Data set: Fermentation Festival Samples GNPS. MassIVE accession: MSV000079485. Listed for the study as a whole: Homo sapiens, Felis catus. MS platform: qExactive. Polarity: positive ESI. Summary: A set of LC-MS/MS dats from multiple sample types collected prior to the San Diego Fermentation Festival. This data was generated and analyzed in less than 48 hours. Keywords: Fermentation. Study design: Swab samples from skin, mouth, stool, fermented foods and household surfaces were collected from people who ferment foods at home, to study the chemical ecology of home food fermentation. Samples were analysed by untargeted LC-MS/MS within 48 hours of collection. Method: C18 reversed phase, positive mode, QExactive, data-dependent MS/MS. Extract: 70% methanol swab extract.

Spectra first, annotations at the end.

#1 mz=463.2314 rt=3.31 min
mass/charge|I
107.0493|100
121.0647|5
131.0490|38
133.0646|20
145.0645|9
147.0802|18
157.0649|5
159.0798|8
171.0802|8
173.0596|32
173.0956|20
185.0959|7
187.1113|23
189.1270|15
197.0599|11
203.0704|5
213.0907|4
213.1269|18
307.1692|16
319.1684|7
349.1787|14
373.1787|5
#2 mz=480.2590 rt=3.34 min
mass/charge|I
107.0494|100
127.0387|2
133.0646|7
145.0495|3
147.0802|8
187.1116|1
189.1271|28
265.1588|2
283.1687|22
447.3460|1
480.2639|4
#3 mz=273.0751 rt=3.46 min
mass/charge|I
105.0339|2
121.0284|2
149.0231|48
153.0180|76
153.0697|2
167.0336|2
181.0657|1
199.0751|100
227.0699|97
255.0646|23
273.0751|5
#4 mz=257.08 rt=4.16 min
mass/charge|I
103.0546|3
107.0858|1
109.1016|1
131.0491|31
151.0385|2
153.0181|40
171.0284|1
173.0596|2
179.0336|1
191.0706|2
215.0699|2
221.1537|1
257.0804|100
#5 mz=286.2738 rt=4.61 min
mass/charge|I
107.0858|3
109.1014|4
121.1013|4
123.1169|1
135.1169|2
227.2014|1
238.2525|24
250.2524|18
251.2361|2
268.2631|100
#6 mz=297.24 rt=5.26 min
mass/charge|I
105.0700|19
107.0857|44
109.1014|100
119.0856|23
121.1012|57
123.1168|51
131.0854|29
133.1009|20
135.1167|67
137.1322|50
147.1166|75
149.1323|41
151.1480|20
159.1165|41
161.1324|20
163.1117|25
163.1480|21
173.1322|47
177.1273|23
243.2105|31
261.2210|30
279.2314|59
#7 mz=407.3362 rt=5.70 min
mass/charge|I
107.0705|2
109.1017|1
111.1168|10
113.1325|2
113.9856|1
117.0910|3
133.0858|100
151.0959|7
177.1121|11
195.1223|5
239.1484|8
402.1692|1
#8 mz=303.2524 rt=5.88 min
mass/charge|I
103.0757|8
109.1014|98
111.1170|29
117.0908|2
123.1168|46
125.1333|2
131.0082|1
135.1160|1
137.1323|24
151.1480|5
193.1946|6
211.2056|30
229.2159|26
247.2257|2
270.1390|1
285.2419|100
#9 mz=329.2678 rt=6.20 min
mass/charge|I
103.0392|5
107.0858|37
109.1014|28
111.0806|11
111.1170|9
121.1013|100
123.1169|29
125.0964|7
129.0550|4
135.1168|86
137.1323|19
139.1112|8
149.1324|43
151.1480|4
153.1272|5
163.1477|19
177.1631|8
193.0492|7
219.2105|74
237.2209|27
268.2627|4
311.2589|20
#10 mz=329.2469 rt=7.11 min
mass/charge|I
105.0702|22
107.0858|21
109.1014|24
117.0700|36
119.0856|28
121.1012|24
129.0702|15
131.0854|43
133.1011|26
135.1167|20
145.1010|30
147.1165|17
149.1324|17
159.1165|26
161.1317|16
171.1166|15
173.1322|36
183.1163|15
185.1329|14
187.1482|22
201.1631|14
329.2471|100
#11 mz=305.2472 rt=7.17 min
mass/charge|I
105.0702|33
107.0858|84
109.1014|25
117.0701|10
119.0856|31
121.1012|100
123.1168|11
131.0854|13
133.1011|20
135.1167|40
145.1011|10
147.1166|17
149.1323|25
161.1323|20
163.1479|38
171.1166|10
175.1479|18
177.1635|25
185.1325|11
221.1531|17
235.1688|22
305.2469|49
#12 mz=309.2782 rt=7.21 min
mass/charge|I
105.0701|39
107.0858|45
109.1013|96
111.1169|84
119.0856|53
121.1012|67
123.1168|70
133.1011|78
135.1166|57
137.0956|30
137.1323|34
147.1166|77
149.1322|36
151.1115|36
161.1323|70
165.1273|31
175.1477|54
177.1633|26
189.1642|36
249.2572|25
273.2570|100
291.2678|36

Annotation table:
1 (463.2314): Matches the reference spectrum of 2-[1,7-bis(4-hydroxyphenyl)heptan-3-yloxy]-6-(hydroxymethyl)oxane-3,4,5-triol. Formula C25H34O8, ion [M+H]+, structure OCC1OC(OC(CCCCc2ccc(O)cc2)CCc2ccc(O)cc2)C(O)C(O)C1O. Stereochemistry is not determined. Belongs to Diarylheptanoids.
Peak formulas, by exact mass: 373.1787: C25H25O3+ (loss of H10O5) | 349.1787: C23H25O3+ | 319.1684: C22H23O2+ | 213.1269: C15H17O+ | 213.0907: C14H13O2+ | 203.0704: C12H11O3+ | 197.0599: C13H9O2+ | 189.1270: C13H17O+ | 187.1113: C13H15O+ | 185.0959: C13H13O+ | 173.0956: C12H13O+ | 173.0596: C11H9O2+ | 171.0802: C12H11O+ | 159.0798: C11H11O+ | 157.0649: C11H9O+ | 147.0802: C10H11O+ | 145.0645: C10H9O+ | 133.0646: C9H9O+ | 131.0490: C9H7O+ | 121.0647: C8H9O+ | 107.0493: C7H7O+
2 (480.2590): Neutral formula C25H34O8 ([M+NH4]+); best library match 2-[1,7-bis(4-hydroxyphenyl)heptan-3-yloxy]-6-(hydroxymethyl)oxane-3,4,5-triol, SMILES OCC1OC(OC(CCCCc2ccc(O)cc2)CCc2ccc(O)cc2)C(O)C(O)C1O. Stereochemistry is not determined. Compound class: Diarylheptanoids.
Peak formulas, by exact mass: 480.2639: precursor | 283.1687: C19H23O2+ | 189.1271: C13H17O+ | 147.0802: C10H11O+ | 133.0646: C9H9O+ | 107.0494: C7H7O+
3 (273.0751): [M+H]+ of C15H12O5. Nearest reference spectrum Pinobanksin, O=C1c2c(O)cc(O)cc2OC(c2ccccc2)C1O; the fit is partial, so an isomer is as likely. The isomer O=C1C(O)c2c(O)cc(O)cc2OC1c1ccccc1 fits about as well. Belongs to Flavonoids.
Peak formulas, by exact mass: 273.0751: precursor | 255.0646: C15H11O4+ (loss of H2O) | 227.0699: C14H11O3+ (loss of CH2O2) | 199.0751: C13H11O2+ (loss of C2H2O3) | 167.0336: C8H7O4+ | 153.0697: C12H9+ | 153.0180: C7H5O4+ | 149.0231: C8H5O3+ | 121.0284: C7H5O2+ | 105.0339: C7H5O+
4 (257.0800): Level 2: Pinocembrin | C15H12O4 | [M+H]+ | O=C1CC(c2ccccc2)Oc2cc(O)cc(O)c21. Belongs to Phenylpropanoids and polyketides / Flavonoids.
Peak formulas, by exact mass: 257.0804: precursor | 215.0699: C13H11O3+ (loss of C2H2O) | 191.0706: C11H11O3+ (loss of C4H2O) | 179.0336: C9H7O4+ (piece *C1CC(=O)c2c(O)cc(O)cc2O1) | 173.0596: C11H9O2+ (loss of C4H4O2) | 153.0181: C7H5O4+ | 151.0385: C8H7O3+ | 131.0491: C9H7O+ | 103.0546: C8H7+
5 (286.2738): [M+H]+ of SPB 17:1;O2, C17H35NO2; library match, given at the level the spectrum supports. (sphingoid base).
Peak formulas, by exact mass: 268.2631: C17H34NO+ (loss of H2O) | 251.2361: C17H31O+ (loss of H2O + NH3) | 250.2524: C17H32N+ (loss of 2 H2O) | 238.2525: C16H32N+ (loss of CH4O2) | 135.1169: C10H15+ | 123.1169: C9H15+ | 109.1014: C8H13+ | 107.0858: C8H11+
6 (297.2400): Level 3: C18H32O3 | [M+H]+ | FA 18:2;O or isomer. Belongs to fatty acid.
Peak formulas, by exact mass: 279.2314: C18H31O2+ (loss of H2O) | 261.2210: C18H29O+ (loss of 2 H2O) | 243.2105: C18H27+ (loss of 3 H2O) | 163.1480: C12H19+ | 163.1117: C11H15O+ | 161.1324: C12H17+ | 159.1165: C12H15+ | 151.1480: C11H19+ | 149.1323: C11H17+ | 147.1166: C11H15+ | 137.1322: C10H17+ | 135.1167: C10H15+ | 133.1009: C10H13+ | 131.0854: C10H11+ | 123.1168: C9H15+ | 119.0856: C9H11+ | 109.1014: C8H13+ | 107.0857: C8H11+ | 105.0700: C8H9+
7 (407.3362): Level 3: C22H46O6 | [M+H]+ | Laureth-5 or isomer | CCCCCCCCCCCCOCCOCCOCCOCCOCCO Chain, branch and double-bond positions are not determined. Class: Organic oxygen compounds > Organooxygen compounds.
Peak formulas, by exact mass: 239.1484: C10H23O6+ | 195.1223: C8H19O5+ | 151.0959: C6H15O4+ | 117.0910: C6H13O2+ | 113.1325: C8H17+ | 111.1168: C8H15+
8 (303.2524): Level 3: C17H34O4 | [M+H]+ | MG 14:0 or isomer. (monoacylglycerol).
Peak formulas, by exact mass: 285.2419: C17H33O3+ (loss of H2O) | 247.2257: C14H31O3+ (loss of C3H4O) | 229.2159: C14H29O2+ (loss of C3H6O2) | 211.2056: C14H27O+ (loss of C3H8O3) | 193.1946: C14H25+ | 137.1323: C10H17+ | 123.1168: C9H15+ | 111.1170: C8H15+ | 109.1014: C8H13+
9 (329.2678): [M+H]+ of C19H36O4. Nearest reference: MG 16:1; the fit is partial. Compound class: monoacylglycerol.
Peak formulas, by exact mass: 311.2589: C19H35O3+ (loss of H2O) | 237.2209: C16H29O+ (loss of C3H8O3) | 219.2105: C16H27+ | 177.1631: C13H21+ | 163.1477: C12H19+ | 149.1324: C11H17+ | 139.1112: C9H15O+ | 137.1323: C10H17+ | 135.1168: C10H15+ | 125.0964: C8H13O+ | 123.1169: C9H15+ | 111.1170: C8H15+ | 111.0806: C7H11O+ | 109.1014: C8H13+ | 107.0858: C8H11+
10 (329.2469): [M+H]+ of C22H32O2. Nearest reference: FA 22:6; the fit is partial. The chain is known only by its carbons and double bonds. Class: fatty acid.
Peak formulas, by exact mass: 329.2471: precursor | 201.1631: C15H21+ | 187.1482: C14H19+ | 185.1329: C14H17+ | 183.1163: C14H15+ | 173.1322: C13H17+ | 171.1166: C13H15+ | 161.1317: C12H17+ | 159.1165: C12H15+ | 149.1324: C11H17+ | 147.1165: C11H15+ | 145.1010: C11H13+ | 135.1167: C10H15+ | 133.1011: C10H13+ | 131.0854: C10H11+ | 129.0702: C10H9+ | 119.0856: C9H11+ | 117.0700: C9H9+ | 109.1014: C8H13+ | 107.0858: C8H11+ | 105.0702: C8H9+
11 (305.2472): C20H32O2, [M+H]+: FA 20:4 or an isomer (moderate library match). The chain is known only by its carbons and double bonds. Class: fatty acid.
Peak formulas, by exact mass: 305.2469: precursor | 235.1688: C15H23O2+ (loss of C5H10) | 221.1531: C14H21O2+ (loss of C6H12) | 177.1635: C13H21+ | 175.1479: C13H19+ | 163.1479: C12H19+ | 161.1323: C12H17+ | 149.1323: C11H17+ | 147.1166: C11H15+ | 135.1167: C10H15+ | 133.1011: C10H13+ | 131.0854: C10H11+ | 123.1168: C9H15+ | 119.0856: C9H11+ | 109.1014: C8H13+ | 107.0858: C8H11+ | 105.0702: C8H9+
12 (309.2782): C20H36O2, [M+H]+: FA 20:2 or an isomer (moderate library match). Double-bond position and branching are not determined. Belongs to fatty acid.
Peak formulas, by exact mass: 273.2570: C20H33+ (loss of 2 H2O) | 177.1633: C13H21+ | 161.1323: C12H17+ | 149.1322: C11H17+ | 147.1166: C11H15+ | 137.1323: C10H17+ | 135.1166: C10H15+ | 133.1011: C10H13+ | 123.1168: C9H15+ | 119.0856: C9H11+ | 109.1013: C8H13+ | 107.0858: C8H11+ | 105.0701: C8H9+
